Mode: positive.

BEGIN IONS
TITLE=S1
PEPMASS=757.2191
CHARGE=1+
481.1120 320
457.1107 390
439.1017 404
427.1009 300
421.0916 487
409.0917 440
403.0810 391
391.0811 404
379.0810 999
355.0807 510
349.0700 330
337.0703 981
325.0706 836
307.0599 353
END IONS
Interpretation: Main product ions: 379.0810 C21H15O7+, 337.0703 C19H13O6+, 325.0706 C18H13O6+. The ion is C33H41O20+. Estimated probability 1.00. Retention time: 3.4 min.

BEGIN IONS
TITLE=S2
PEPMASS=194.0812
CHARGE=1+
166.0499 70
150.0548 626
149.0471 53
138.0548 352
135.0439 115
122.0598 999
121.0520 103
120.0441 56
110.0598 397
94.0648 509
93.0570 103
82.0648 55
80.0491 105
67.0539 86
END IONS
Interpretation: Fragments: 150.0548 C8H8NO2+, 122.0598 C7H8NO+. The ion is C10H12NO3+. Estimated probability 0.99. Retention time: 3.0 min.

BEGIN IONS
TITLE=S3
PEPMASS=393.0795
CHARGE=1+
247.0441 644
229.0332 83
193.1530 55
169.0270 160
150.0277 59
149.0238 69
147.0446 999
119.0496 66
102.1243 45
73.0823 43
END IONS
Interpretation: Not annotated. Retention time: 3.2 min.

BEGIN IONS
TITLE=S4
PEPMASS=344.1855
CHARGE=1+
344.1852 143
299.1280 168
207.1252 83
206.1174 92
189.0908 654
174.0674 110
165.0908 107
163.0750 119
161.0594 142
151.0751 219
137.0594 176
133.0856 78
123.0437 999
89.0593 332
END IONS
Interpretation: The ion is C20H26NO4+. Class: Isoquinolines and derivatives. Estimated probability 1.00. Retention time: 3.5 min.

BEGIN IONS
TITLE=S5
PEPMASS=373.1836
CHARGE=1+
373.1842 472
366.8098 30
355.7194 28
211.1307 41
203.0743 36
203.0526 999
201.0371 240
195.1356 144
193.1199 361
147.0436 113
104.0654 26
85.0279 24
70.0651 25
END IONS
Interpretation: Likely formula C16H30O8 ([M+Na]+, ion C16H30NaO8+). Estimated probability 0.99. Retention time: 3.4 min.

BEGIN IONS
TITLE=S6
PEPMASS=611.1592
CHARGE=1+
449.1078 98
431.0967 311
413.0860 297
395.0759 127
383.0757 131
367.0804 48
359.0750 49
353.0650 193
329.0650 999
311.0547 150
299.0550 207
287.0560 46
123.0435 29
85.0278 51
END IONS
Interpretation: Main product ions: 431.0967 C21H19O10+, 413.0860 C21H17O9+, 353.0650 C19H13O7+, 329.0650 C17H13O7+, 311.0547 C17H11O6+, 299.0550 C16H11O6+. The ion is C27H31O16+. Class: Flavonoids. Estimated probability 1.00. Retention time: 3.5 min.

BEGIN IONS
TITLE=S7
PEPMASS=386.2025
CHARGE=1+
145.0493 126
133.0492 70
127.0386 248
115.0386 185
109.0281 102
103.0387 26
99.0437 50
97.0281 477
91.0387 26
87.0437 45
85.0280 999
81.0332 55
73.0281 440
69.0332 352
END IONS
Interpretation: Likely formula C15H28O10 ([M+NH4]+, ion C15H32NO10+). Estimated probability 0.98. Retention time: 3.0 min.

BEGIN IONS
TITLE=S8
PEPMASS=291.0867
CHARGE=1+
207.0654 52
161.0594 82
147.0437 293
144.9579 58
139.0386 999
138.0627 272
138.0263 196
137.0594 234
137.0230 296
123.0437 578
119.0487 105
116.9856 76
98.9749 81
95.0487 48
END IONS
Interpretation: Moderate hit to epicatechin, Oc1cc(O)c2c(c1)OC(c1ccc(O)c(O)c1)C(O)C2; C15H14O6 as [M+H]+. The formula is firmer than the structure. The isomer 3`,4,4`,5,7-Pentahydroxyflavan (Oc1cc(O)c2c(c1)OC(c1ccc(O)c(O)c1)CC2O) fits about as well. Retention time: 3.3 min.

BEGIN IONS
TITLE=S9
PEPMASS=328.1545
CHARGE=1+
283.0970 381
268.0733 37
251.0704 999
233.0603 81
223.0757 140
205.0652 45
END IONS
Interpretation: Main product ions: 251.0704 C16H11O3+, 223.0757 C15H11O2+. The ion is C19H22NO4+. Estimated probability 1.00. Retention time: 3.2 min.

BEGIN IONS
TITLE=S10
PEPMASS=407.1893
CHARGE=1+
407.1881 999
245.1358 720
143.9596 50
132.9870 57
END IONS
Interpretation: The ion is C16H32NaO10+. Estimated probability 0.94. Retention time: 3.2 min.
Chance of each structure for C16H32O10 [M+Na]+: CC(C)(C)CC(O)C(O)C(O)C(O)COC1OC(CO)C(O)C(O)C1O: 12% | CC(C)(C)CC(O)C(O)C(OC1OC(CO)C(O)C(O)C1O)C(O)CO: 6% | CC(C)(C)CC(OC1OC(CO)C(O)C(O)C1O)C(O)C(O)C(O)CO: 4% | none of these: 78%

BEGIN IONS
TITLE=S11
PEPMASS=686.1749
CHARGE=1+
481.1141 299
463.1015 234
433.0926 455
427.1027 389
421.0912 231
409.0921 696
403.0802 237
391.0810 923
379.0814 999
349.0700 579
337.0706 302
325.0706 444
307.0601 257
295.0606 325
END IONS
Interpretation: Unknown. Retention time: 3.1 min.

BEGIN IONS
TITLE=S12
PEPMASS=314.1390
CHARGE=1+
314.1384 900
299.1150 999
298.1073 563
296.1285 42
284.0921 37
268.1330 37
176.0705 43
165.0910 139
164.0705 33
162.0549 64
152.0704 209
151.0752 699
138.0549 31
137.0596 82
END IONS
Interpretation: Likely formula C18H19NO4 ([M+H]+, ion C18H20NO4+). Estimated probability 0.72. Retention time: 3.3 min.

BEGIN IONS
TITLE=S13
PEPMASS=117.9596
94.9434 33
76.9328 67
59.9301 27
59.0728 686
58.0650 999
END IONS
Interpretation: Unassigned. Retention time: 3.0 min.

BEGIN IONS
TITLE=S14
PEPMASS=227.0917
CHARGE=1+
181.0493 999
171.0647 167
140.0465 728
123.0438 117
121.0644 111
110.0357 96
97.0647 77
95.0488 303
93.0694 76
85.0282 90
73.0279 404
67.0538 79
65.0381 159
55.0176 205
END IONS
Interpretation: Likely formula C11H14O5 ([M+H]+, ion C11H15O5+). Estimated probability 0.94. Retention time: 3.5 min.
Chance of each structure for C11H14O5 [M+H]+: COc1cc(C(=O)CCO)cc(OC)c1O: 49% | 3-hydroxy-1-(3-hydroxy-4,5-dimethoxyphenyl)propan-1-one, COc1cc(C(=O)CCO)cc(O)c1OC: 4% | none of these: 47%

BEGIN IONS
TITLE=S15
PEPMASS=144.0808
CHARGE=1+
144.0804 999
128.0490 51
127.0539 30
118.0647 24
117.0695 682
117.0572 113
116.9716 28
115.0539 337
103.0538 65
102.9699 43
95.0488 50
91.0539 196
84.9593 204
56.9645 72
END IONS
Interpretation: The ion is C10H10N+. Estimated probability 1.00. Retention time: 3.3 min.

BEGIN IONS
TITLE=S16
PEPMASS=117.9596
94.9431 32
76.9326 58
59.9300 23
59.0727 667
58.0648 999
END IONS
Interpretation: Unassigned. Retention time: 3.3 min.

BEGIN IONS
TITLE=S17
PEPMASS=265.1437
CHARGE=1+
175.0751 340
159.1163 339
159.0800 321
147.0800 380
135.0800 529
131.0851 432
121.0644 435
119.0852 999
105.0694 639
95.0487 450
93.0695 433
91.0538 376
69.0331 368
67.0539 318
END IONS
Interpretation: The ion is C15H21O4+. Estimated probability 1.00. Retention time: 3.1 min.

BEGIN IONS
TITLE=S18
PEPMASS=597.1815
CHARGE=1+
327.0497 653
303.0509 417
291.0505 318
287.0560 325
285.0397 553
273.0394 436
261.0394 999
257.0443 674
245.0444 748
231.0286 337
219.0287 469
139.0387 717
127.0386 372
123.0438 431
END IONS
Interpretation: Likely formula C27H32O15 ([M+H]+, ion C27H33O15+). Estimated probability 0.96. Retention time: 3.5 min.

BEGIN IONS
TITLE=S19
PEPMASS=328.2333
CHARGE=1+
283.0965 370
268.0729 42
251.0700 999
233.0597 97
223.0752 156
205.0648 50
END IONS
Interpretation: No annotation. Retention time: 3.2 min.

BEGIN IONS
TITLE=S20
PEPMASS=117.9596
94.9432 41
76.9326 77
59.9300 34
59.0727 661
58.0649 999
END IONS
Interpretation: Unassigned. Retention time: 3.3 min.

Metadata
Organism: Piper arboreum
Method: Orbitrap ID-X, LC-MS/MS
Dataset: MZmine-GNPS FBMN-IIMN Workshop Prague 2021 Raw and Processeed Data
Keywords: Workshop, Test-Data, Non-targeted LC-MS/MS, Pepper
